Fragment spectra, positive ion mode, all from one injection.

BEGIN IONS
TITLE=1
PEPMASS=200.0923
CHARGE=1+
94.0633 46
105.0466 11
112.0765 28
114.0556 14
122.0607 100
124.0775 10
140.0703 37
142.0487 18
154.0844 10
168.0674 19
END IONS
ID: Ion formula C9H14NO4+; adduct and structure open. It comes off at 1.9 min.

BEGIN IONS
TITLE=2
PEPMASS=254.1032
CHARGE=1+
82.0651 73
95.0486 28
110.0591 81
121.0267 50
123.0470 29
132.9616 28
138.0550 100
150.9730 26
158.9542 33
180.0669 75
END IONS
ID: Ion formula C12H16NO5+; adduct and structure open. It comes off at 2.5 min.

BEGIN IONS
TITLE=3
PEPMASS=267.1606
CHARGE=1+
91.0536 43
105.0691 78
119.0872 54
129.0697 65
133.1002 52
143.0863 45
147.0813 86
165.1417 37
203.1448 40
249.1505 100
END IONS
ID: Ion formula C15H23O4+; adduct and structure open. Class: Prenol lipids. It comes off at 2.6 min.

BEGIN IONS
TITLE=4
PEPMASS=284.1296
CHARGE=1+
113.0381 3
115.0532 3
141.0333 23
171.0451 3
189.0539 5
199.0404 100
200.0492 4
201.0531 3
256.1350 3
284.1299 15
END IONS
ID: Ion formula C17H18NO3+; adduct and structure open. It comes off at 2.8 min.

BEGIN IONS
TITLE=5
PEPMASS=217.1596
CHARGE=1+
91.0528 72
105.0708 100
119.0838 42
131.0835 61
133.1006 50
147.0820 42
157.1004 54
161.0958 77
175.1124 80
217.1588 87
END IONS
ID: Ion formula C15H21O+; adduct and structure open. It comes off at 3.1 min.

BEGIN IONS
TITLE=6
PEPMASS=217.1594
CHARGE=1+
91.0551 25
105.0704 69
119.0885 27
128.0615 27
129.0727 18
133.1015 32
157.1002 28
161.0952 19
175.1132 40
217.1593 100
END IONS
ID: Ion formula C15H21O+; adduct and structure open. It comes off at 3.9 min.
Chance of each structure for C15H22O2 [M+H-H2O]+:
Procurcumenol, CC1=CC(=O)C(=C(C)C)CC2C1CCC2(C)O 0.21
none of these 0.79

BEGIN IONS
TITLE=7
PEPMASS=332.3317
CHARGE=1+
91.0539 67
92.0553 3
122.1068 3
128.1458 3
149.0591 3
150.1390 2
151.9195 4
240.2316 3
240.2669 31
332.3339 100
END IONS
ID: [M]+ of C23H42N: Benzyl-dimethyl-tetradecylammonium, CCCCCCCCCCCCCC[N+](C)(C)Cc1ccccc1, or an isomer much like it. Class: Benzene and substituted derivatives. It comes off at 4.0 min.
Chance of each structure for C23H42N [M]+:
Benzyl-dimethyl-tetradecylammonium, CCCCCCCCCCCCCC[N+](C)(C)Cc1ccccc1 0.93
none of these 0.07

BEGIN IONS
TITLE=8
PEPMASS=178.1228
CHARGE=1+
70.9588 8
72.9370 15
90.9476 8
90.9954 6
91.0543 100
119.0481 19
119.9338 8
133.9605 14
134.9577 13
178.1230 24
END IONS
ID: Ion formula C11H16NO+; adduct and structure open. It comes off at 7.8 min.

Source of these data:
Acquired on: Maxis II HD Bruker q-TOF
Run type: standard
Title: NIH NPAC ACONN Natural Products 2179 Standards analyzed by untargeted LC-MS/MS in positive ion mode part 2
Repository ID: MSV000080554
